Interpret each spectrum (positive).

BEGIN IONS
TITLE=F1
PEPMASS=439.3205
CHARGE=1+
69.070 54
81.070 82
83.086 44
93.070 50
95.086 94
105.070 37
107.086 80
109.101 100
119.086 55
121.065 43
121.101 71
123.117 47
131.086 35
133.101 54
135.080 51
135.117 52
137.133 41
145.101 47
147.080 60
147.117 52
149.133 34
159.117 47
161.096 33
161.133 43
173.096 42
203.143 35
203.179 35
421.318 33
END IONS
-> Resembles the [M+H-H2O]+ spectrum of enoxolone (CC1(C(=O)O)CCC2(C)CCC3(C)C(=CC(=O)C4C5(C)CCC(O)C(C)(C)C5CCC43C)C2C1, m/z 453.3363); the precursor differs by -CH2. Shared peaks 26, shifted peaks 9. That gives C29H43O3+. The link is tentative. Retention 5.3 min.
Annotated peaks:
  203.143 C14H19O+
  161.096 C11H13O+
  149.133 C11H17+
  147.080 C10H11O+
  135.080 C9H11O+
  131.086 C10H11+
  121.065 C8H9O+
  119.086 C9H11+
  109.101 C8H13+
  107.086 C8H11+
  105.070 C8H9+
  95.086 C7H11+
  93.070 C7H9+
  83.086 C6H11+
  81.070 C6H9+
  69.070 C5H9+

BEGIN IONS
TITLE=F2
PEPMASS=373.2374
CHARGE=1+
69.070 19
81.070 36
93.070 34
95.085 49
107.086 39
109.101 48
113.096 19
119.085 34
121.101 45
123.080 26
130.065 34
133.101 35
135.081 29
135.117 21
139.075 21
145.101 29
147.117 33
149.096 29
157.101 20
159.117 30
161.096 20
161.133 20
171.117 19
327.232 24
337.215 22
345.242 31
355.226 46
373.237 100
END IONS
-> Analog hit: a known compound | CC(C(=O)O)C1CCC2(C)C3C(=O)C=C4C(CCC(=O)C4(C)C)C3(C)CCC12C | [M+H]+ | delta -28.0313 | -C2H4. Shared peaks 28, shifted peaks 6. Formula C23H32O4, [M+H]+. The formula is firmer than the structure. Retention 5.3 min.
Annotated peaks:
  373.237 precursor
  355.226 C23H31O3+ (H2O lost)
  327.232 C22H31O2+ (CH2O2 lost)
  171.117 C13H15+
  161.096 C11H13O+
  157.101 C12H13+
  149.096 C10H13O+
  139.075 C8H11O2+
  135.081 C9H11O+
  123.080 C8H11O+
  119.085 C9H11+
  109.101 C8H13+
  107.086 C8H11+
  95.085 C7H11+
  93.070 C7H9+
  81.070 C6H9+

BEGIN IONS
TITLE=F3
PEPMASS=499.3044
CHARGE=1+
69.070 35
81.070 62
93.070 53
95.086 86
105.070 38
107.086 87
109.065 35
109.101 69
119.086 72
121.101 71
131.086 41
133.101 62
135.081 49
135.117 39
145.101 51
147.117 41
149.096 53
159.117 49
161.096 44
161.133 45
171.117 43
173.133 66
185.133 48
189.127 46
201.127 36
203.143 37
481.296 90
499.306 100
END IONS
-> The ion is C30H43O6+. Confidence 1.00. Retention 5.4 min.
Annotated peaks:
  499.306 precursor
  481.296 C30H41O5+ (H2O lost)
  203.143 C14H19O+
  201.127 C14H17O+
  189.127 C13H17O+
  185.133 C14H17+
  171.117 C13H15+
  161.096 C11H13O+
  149.096 C10H13O+
  135.081 C9H11O+
  131.086 C10H11+
  119.086 C9H11+
  109.101 C8H13+
  109.065 C7H9O+
  107.086 C8H11+
  105.070 C8H9+
  95.086 C7H11+
  93.070 C7H9+
  81.070 C6H9+
  69.070 C5H9+

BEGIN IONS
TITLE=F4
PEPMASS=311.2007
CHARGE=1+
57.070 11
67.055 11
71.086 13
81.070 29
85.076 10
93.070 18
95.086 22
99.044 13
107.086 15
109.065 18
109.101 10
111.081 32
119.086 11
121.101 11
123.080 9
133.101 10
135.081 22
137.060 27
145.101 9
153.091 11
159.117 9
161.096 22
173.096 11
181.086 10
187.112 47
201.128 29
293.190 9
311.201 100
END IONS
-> The ion is C21H27O2+. Confidence 0.99. Retention 5.4 min.
Annotated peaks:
  311.201 precursor
  293.190 C21H25O+ (H2O lost)
  201.128 C14H17O+
  187.112 C13H15O+
  173.096 C12H13O+
  161.096 C11H13O+
  153.091 C9H13O2+
  137.060 C8H9O2+
  135.081 C9H11O+
  123.080 C8H11O+
  119.086 C9H11+
  111.081 C7H11O+
  109.101 C8H13+
  109.065 C7H9O+
  107.086 C8H11+
  99.044 C5H7O2+
  95.086 C7H11+
  93.070 C7H9+
  81.070 C6H9+
  71.086 C5H11+
  67.055 C5H7+
  57.070 C4H9+

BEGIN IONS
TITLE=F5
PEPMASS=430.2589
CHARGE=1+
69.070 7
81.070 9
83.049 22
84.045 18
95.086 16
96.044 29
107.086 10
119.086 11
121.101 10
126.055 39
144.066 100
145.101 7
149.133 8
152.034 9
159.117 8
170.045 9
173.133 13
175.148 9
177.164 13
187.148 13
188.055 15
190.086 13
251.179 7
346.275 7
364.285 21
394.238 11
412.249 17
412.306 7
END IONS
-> The ion is C25H36NO5+. Confidence 0.99. Retention 5.4 min.
Annotated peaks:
  412.249 C25H34NO4+ (H2O lost)
  394.238 C25H32NO3+ (2 H2O lost)
  346.275 C22H36NO2+ (C3O3 lost)
  251.179 C19H23+
  190.086 C11H12NO2+
  188.055 C7H10NO5+
  187.148 C14H19+
  177.164 C13H21+
  175.148 C13H19+
  170.045 C7H8NO4+
  152.034 C7H6NO3+
  149.133 C11H17+
  144.066 C6H10NO3+
  126.055 C6H8NO2+
  119.086 C9H11+
  107.086 C8H11+
  96.044 C5H6NO+
  95.086 C7H11+
  84.045 C4H6NO+
  83.049 C5H7O+
  81.070 C6H9+
  69.070 C5H9+

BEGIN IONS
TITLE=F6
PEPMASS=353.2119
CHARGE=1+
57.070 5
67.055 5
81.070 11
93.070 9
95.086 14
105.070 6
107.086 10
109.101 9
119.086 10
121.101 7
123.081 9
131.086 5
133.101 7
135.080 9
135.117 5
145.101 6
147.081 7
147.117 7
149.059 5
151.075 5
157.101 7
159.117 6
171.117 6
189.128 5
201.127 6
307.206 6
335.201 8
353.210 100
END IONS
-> Best ion formula, uncertain: C23H29O3+. Confidence 0.80. Retention 5.5 min.
Annotated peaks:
  353.210 precursor
  335.201 C23H27O2+ (H2O lost)
  307.206 C22H27O+ (CH2O2 lost)
  201.127 C14H17O+
  189.128 C13H17O+
  171.117 C13H15+
  157.101 C12H13+
  151.075 C9H11O2+
  149.059 C9H9O2+
  147.081 C10H11O+
  135.080 C9H11O+
  131.086 C10H11+
  123.081 C8H11O+
  119.086 C9H11+
  109.101 C8H13+
  107.086 C8H11+
  105.070 C8H9+
  95.086 C7H11+
  93.070 C7H9+
  81.070 C6H9+
  67.055 C5H7+
  57.070 C4H9+

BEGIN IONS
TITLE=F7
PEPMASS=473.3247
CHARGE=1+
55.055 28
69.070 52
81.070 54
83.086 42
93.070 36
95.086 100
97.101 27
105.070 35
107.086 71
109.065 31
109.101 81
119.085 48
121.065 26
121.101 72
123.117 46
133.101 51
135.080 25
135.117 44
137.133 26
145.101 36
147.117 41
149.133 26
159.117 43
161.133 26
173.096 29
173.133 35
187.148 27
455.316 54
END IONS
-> Level 3: related to the [M+H]+ ion of Ergosterol peroxide, CC(C)C(C)C=CC(C)C1CCC2C1(C)CCC1C23C=CC2(CC(O)CCC12C)OO3, with +CO2 (+43.9898 Da). (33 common, 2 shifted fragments) That gives C29H44O5 ([M+H]+). Suggests a carboxyl group added. The scaffold is a hypothesis. Retention 5.5 min.
Annotated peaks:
  455.316 C29H43O4+ (H2O lost)
  187.148 C14H19+
  173.096 C12H13O+
  149.133 C11H17+
  137.133 C10H17+
  135.080 C9H11O+
  121.065 C8H9O+
  119.085 C9H11+
  109.101 C8H13+
  107.086 C8H11+
  105.070 C8H9+
  97.101 C7H13+
  95.086 C7H11+
  93.070 C7H9+
  83.086 C6H11+
  81.070 C6H9+
  69.070 C5H9+
  55.055 C4H7+

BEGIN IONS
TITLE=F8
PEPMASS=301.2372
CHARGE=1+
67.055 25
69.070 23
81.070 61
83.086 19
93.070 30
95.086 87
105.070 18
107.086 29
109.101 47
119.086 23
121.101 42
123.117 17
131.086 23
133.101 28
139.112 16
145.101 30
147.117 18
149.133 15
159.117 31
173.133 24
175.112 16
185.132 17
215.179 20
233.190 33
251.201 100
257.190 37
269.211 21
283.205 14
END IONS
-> Likely formula C17H32O4 ([M+H]+, ion C17H33O4+). Confidence 0.95. Retention 5.6 min.
Annotated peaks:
  269.211 C16H29O3+ (CH4O lost)
  251.201 C16H27O2+ (CH6O2 lost)
  233.190 C16H25O+ (CH8O3 lost)
  215.179 C16H23+ (CH10O4 lost)
  185.132 C14H17+
  149.133 C11H17+
  139.112 C9H15O+
  131.086 C10H11+
  119.086 C9H11+
  109.101 C8H13+
  107.086 C8H11+
  105.070 C8H9+
  95.086 C7H11+
  93.070 C7H9+
  83.086 C6H11+
  81.070 C6H9+
  69.070 C5H9+
  67.055 C5H7+
Chance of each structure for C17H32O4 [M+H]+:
  0.49 methyl 16-hydroxy-9-oxohexadecanoate, COC(=O)CCCCCCCC(=O)CCCCCCCO
  0.05 methyl 16-hydroxy-8-oxohexadecanoate, COC(=O)CCCCCCC(=O)CCCCCCCCO
  0.46 other

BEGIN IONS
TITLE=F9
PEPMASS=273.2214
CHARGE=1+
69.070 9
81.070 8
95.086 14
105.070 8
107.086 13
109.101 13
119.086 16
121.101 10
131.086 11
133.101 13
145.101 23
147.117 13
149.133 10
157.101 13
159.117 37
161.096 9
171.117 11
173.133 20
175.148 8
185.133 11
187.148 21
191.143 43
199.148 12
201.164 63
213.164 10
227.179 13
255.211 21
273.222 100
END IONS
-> The ion is C19H29O+. Confidence 1.00. Retention 5.6 min.
Annotated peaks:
  273.222 precursor
  255.211 C19H27+ (H2O lost)
  227.179 C17H23+ (C2H6O lost)
  213.164 C16H21+ (C3H8O lost)
  201.164 C15H21+ (C4H8O lost)
  199.148 C15H19+ (C4H10O lost)
  191.143 C13H19O+ (C6H10 lost)
  187.148 C14H19+ (C5H10O lost)
  185.133 C14H17+ (C5H12O lost)
  175.148 C13H19+ (C6H10O lost)
  171.117 C13H15+
  161.096 C11H13O+
  157.101 C12H13+
  149.133 C11H17+
  131.086 C10H11+
  119.086 C9H11+
  109.101 C8H13+
  107.086 C8H11+
  105.070 C8H9+
  95.086 C7H11+
  81.070 C6H9+
  69.070 C5H9+

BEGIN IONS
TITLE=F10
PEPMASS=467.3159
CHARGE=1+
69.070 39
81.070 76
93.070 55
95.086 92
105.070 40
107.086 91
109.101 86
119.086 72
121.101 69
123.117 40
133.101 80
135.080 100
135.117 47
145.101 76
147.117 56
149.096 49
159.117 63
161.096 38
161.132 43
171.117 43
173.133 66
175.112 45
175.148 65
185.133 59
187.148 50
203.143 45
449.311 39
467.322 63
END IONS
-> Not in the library, but it fragments like a known compound (CC1(C(=O)O)CCC2(C)CCC3(C)C(=C2C1)CC(=O)C1C2(C)CCC(=O)C(C)(C)C2CCC13C) offset by -2.0157 = -H2. (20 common, 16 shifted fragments) Likely C30H42O4, observed as [M+H]+. Most simply two fewer hydrogens (one more ring or double bond), position undetermined. The link is tentative. Retention 5.6 min.
Annotated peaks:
  187.148 C14H19+
  185.133 C14H17+
  175.148 C13H19+
  175.112 C12H15O+
  171.117 C13H15+
  161.096 C11H13O+
  149.096 C10H13O+
  135.080 C9H11O+
  119.086 C9H11+
  109.101 C8H13+
  107.086 C8H11+
  105.070 C8H9+
  95.086 C7H11+
  93.070 C7H9+
  81.070 C6H9+
  69.070 C5H9+

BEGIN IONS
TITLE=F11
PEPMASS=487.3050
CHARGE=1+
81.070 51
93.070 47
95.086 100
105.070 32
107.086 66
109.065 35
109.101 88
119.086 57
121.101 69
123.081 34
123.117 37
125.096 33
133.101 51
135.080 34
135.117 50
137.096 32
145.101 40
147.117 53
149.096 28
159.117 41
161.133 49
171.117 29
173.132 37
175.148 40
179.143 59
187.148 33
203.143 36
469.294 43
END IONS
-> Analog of Alisol C monoacetate (CC(=O)OC(CC(C)C1=C2CC(O)C3C4(C)CCC(=O)C(C)(C)C4CCC3(C)C2(C)CC1=O)C1OC1(C)C); mass difference -42.0470, -C3H6. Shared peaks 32, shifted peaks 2. Ion C29H43O6+, neutral C29H42O6. The link is tentative. Retention 5.7 min.
Annotated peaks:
  187.148 C14H19+
  171.117 C13H15+
  149.096 C10H13O+
  137.096 C9H13O+
  135.080 C9H11O+
  123.081 C8H11O+
  119.086 C9H11+
  109.101 C8H13+
  109.065 C7H9O+
  107.086 C8H11+
  105.070 C8H9+
  95.086 C7H11+
  93.070 C7H9+
  81.070 C6H9+

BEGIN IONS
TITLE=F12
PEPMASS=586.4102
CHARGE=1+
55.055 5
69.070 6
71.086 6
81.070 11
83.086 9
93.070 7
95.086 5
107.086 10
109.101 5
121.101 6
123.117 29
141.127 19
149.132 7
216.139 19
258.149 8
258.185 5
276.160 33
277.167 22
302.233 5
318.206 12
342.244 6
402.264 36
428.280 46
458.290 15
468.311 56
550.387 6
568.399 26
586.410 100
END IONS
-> Best ion formula, uncertain: C35H56NO6+. Confidence 0.81. Retention 5.7 min.
Annotated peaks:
  586.410 precursor
  568.399 C35H54NO5+ (H2O lost)
  468.311 C29H42NO4+
  458.290 C27H40NO5+
  428.280 C26H38NO4+
  402.264 C24H36NO4+
  318.206 C19H28NO3+
  302.233 C16H32NO4+
  277.167 C16H23NO3+•
  276.160 C16H22NO3+
  258.185 C17H24NO+
  258.149 C16H20NO2+
  216.139 C14H18NO+
  149.132 C11H17+
  141.127 C9H17O+
  109.101 C8H13+
  107.086 C8H11+
  95.086 C7H11+
  93.070 C7H9+
  83.086 C6H11+
  81.070 C6H9+
  71.086 C5H11+
  69.070 C5H9+
  55.055 C4H7+

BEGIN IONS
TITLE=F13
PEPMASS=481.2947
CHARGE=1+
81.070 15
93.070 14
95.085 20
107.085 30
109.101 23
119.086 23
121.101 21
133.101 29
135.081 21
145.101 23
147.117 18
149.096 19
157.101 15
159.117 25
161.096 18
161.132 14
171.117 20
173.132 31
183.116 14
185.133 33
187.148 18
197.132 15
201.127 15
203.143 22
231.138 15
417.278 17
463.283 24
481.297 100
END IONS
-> The ion is C30H41O5+. Confidence 1.00. Retention 5.8 min.
Annotated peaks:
  481.297 precursor
  463.283 C30H39O4+ (H2O lost)
  417.278 C29H37O2+ (CH2O2 + H2O lost)
  231.138 C15H19O2+
  203.143 C14H19O+
  201.127 C14H17O+
  197.132 C15H17+
  187.148 C14H19+
  185.133 C14H17+
  183.116 C14H15+
  171.117 C13H15+
  161.096 C11H13O+
  157.101 C12H13+
  149.096 C10H13O+
  135.081 C9H11O+
  119.086 C9H11+
  109.101 C8H13+
  107.085 C8H11+
  95.085 C7H11+
  93.070 C7H9+
  81.070 C6H9+

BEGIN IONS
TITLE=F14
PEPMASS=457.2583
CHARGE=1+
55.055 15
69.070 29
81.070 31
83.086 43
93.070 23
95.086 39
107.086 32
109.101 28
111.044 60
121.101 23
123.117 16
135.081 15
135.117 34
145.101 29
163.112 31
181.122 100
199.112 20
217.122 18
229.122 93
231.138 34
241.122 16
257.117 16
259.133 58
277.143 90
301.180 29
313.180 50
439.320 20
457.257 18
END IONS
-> The ion is C27H37O6+. Confidence 0.93. Retention 5.8 min.
Annotated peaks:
  457.257 precursor
  313.180 C20H25O3+
  301.180 C19H25O3+
  277.143 C16H21O4+
  259.133 C16H19O3+
  257.117 C16H17O3+
  241.122 C16H17O2+
  231.138 C15H19O2+
  229.122 C15H17O2+
  217.122 C14H17O2+
  199.112 C14H15O+
  181.122 C11H17O2+
  163.112 C11H15O+
  135.081 C9H11O+
  111.044 C6H7O2+
  109.101 C8H13+
  107.086 C8H11+
  95.086 C7H11+
  93.070 C7H9+
  83.086 C6H11+
  81.070 C6H9+
  69.070 C5H9+
  55.055 C4H7+

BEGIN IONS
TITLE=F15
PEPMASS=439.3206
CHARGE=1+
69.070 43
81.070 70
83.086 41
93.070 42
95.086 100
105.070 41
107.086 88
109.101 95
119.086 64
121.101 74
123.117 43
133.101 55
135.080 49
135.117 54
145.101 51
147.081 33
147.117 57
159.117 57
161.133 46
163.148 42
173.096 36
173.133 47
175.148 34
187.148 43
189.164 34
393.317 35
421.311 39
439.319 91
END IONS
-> Level 3: related to the [M+H-H2O]+ ion of enoxolone, CC1(C(=O)O)CCC2(C)CCC3(C)C(=CC(=O)C4C5(C)CCC(O)C(C)(C)C5CCC43C)C2C1, with -CH2 (-14.0157 Da). (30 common, 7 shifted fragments) Ion formula C29H43O3+. Treat the relationship as a lead only. Retention 5.8 min.
Annotated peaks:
  439.319 precursor
  421.311 C29H41O2+ (H2O lost)
  393.317 C28H41O+ (CH2O2 lost)
  189.164 C14H21+
  187.148 C14H19+
  175.148 C13H19+
  163.148 C12H19+
  147.081 C10H11O+
  135.080 C9H11O+
  119.086 C9H11+
  109.101 C8H13+
  107.086 C8H11+
  105.070 C8H9+
  95.086 C7H11+
  93.070 C7H9+
  83.086 C6H11+
  81.070 C6H9+
  69.070 C5H9+

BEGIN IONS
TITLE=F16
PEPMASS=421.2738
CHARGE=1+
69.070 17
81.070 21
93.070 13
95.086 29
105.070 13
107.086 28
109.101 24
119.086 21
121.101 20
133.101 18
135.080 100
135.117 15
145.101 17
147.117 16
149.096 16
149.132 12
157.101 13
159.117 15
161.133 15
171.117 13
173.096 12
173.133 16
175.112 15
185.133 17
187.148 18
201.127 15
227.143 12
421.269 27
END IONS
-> The ion is C28H37O3+. Confidence 0.92. Retention 6.0 min.
Annotated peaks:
  421.269 precursor
  227.143 C16H19O+
  201.127 C14H17O+
  187.148 C14H19+
  185.133 C14H17+
  175.112 C12H15O+
  173.096 C12H13O+
  171.117 C13H15+
  157.101 C12H13+
  149.132 C11H17+
  149.096 C10H13O+
  135.080 C9H11O+
  119.086 C9H11+
  109.101 C8H13+
  107.086 C8H11+
  105.070 C8H9+
  95.086 C7H11+
  93.070 C7H9+
  81.070 C6H9+
  69.070 C5H9+

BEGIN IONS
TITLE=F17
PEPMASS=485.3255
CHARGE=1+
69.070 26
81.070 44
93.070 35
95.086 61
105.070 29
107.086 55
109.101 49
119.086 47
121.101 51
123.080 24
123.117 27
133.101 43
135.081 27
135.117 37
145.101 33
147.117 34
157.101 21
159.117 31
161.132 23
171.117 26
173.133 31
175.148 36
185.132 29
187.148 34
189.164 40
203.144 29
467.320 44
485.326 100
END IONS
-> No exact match. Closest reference: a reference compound, CC1(C(=O)O)CCC2(C)CCC3(C)C(=C2C1)CC(=O)C1C2(C)CCC(=O)C(C)(C)C2CCC13C ([M+H]+ 469.3312), shifted by +15.9949 (+O). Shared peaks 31, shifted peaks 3. Likely C30H44O5, observed as [M+H]+. Probably an extra oxygen (hydroxylated or oxidized form); the site is not known. The scaffold is a hypothesis. Retention 6.0 min.
Annotated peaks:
  485.326 precursor
  203.144 C14H19O+
  189.164 C14H21+
  187.148 C14H19+
  175.148 C13H19+
  171.117 C13H15+
  157.101 C12H13+
  135.081 C9H11O+
  123.080 C8H11O+
  119.086 C9H11+
  109.101 C8H13+
  107.086 C8H11+
  105.070 C8H9+
  95.086 C7H11+
  93.070 C7H9+
  81.070 C6H9+
  69.070 C5H9+

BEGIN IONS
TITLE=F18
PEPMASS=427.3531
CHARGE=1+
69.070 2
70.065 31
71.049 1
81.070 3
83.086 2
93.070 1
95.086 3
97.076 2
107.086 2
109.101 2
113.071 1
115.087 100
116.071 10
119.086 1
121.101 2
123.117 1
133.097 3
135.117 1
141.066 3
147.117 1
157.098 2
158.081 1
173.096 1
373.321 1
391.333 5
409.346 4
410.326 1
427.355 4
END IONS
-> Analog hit: FA 16:1 amide of ornithine | [M+H]+ | delta +58.0419 | +C3H6O. (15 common, 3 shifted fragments) So [M+H]+ of C24H46N2O4. Retention 6.1 min.
Annotated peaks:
  427.355 precursor
  410.326 C24H44NO4+ (NH3 lost)
  391.333 C24H43N2O2+ (2 H2O lost)
  157.098 C7H13N2O2+
  119.086 C9H11+
  116.071 C5H10NO2+
  115.087 C5H11N2O+
  109.101 C8H13+
  107.086 C8H11+
  97.076 C5H9N2+
  95.086 C7H11+
  93.070 C7H9+
  83.086 C6H11+
  81.070 C6H9+
  71.049 C4H7O+
  70.065 C4H8N+
  69.070 C5H9+

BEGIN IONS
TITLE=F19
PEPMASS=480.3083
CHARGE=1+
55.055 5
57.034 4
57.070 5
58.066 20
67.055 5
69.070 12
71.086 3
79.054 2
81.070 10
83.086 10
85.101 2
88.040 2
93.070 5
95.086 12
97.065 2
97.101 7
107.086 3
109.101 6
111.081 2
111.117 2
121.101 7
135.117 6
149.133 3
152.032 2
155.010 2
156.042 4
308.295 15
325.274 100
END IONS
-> Likely formula C23H46NO7P ([M+H]+, ion C23H47NO7P+). Class: Glycerophospholipids. Confidence 0.99. Retention 6.1 min.
Annotated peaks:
  325.274 C20H37O3+
  308.295 C20H38NO+
  156.042 C3H11NO4P+
  109.101 C8H13+
  97.101 C7H13+
  95.086 C7H11+
  93.070 C7H9+
  83.086 C6H11+
  81.070 C6H9+
  69.070 C5H9+
  67.055 C5H7+
  58.066 C3H8N+
  57.070 C4H9+
  57.034 C3H5O+
  55.055 C4H7+
Chance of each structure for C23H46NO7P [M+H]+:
  0.11 CCCCCCCC=CCCCCCCCC(=O)OCC(O)COP(=O)(O)OCCNC (in silico)
  0.03 CCCCCCC1CC1CCCCCCCC(=O)OCC(O)COP(=O)(O)OCCNC (in silico)
  0.86 other

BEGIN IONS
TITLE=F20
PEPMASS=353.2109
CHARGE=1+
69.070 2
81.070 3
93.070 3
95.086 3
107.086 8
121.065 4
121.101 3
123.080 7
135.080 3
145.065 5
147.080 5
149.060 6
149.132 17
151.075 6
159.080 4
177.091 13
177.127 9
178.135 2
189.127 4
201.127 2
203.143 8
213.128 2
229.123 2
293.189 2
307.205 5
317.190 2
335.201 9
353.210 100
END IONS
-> The ion is C23H29O3+. Confidence 0.94. Retention 6.1 min.
Annotated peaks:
  353.210 precursor
  335.201 C23H27O2+ (H2O lost)
  317.190 C23H25O+ (2 H2O lost)
  307.205 C22H27O+ (CH2O2 lost)
  229.123 C15H17O2+
  213.128 C15H17O+
  203.143 C14H19O+
  201.127 C14H17O+
  189.127 C13H17O+
  178.135 C12H18O+•
  177.127 C12H17O+
  177.091 C11H13O2+
  159.080 C11H11O+
  151.075 C9H11O2+
  149.132 C11H17+
  149.060 C9H9O2+
  147.080 C10H11O+
  145.065 C10H9O+
  135.080 C9H11O+
  123.080 C8H11O+
  121.065 C8H9O+
  107.086 C8H11+
  95.086 C7H11+
  93.070 C7H9+
  81.070 C6H9+
  69.070 C5H9+

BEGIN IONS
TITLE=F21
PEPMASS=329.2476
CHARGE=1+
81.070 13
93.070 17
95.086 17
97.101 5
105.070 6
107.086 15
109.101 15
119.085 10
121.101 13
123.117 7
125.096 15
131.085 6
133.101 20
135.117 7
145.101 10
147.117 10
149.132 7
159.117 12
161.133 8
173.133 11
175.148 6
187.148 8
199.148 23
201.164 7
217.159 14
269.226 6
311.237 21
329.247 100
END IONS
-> Level 3: related to the [M+H-H2O]+ ion of Androsterone, CC12CCC3C(CCC4CC(O)CCC43C)C1CCC2=O, with +C3H4O (+56.0262 Da). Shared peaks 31, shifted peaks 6. That gives C22H33O2+. The scaffold is a hypothesis. Retention 6.2 min.
Annotated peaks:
  329.247 precursor
  311.237 C22H31O+ (H2O lost)
  217.159 C15H21O+
  201.164 C15H21+
  199.148 C15H19+
  187.148 C14H19+
  175.148 C13H19+
  149.132 C11H17+
  131.085 C10H11+
  125.096 C8H13O+
  119.085 C9H11+
  109.101 C8H13+
  107.086 C8H11+
  105.070 C8H9+
  95.086 C7H11+
  93.070 C7H9+
  81.070 C6H9+

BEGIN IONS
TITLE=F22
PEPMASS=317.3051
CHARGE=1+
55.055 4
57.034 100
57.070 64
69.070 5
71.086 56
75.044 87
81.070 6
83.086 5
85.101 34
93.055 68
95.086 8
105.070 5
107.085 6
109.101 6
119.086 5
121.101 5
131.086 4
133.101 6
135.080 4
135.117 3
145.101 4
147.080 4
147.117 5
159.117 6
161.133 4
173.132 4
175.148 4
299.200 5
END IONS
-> Lipid MG O-16:0 (C19H40O3, [M+H]+); chains and positions are not fixed. Confidence 0.90. Retention 6.2 min.
Annotated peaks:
  109.101 C8H13+
  107.085 C8H11+
  95.086 C7H11+
  93.055 C3H9O3+
  85.101 C6H13+
  83.086 C6H11+
  81.070 C6H9+
  75.044 C3H7O2+
  71.086 C5H11+
  69.070 C5H9+
  57.070 C4H9+
  57.034 C3H5O+

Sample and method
Source given for the study: environmental samples
Acquired on: Q Exactive
Preparation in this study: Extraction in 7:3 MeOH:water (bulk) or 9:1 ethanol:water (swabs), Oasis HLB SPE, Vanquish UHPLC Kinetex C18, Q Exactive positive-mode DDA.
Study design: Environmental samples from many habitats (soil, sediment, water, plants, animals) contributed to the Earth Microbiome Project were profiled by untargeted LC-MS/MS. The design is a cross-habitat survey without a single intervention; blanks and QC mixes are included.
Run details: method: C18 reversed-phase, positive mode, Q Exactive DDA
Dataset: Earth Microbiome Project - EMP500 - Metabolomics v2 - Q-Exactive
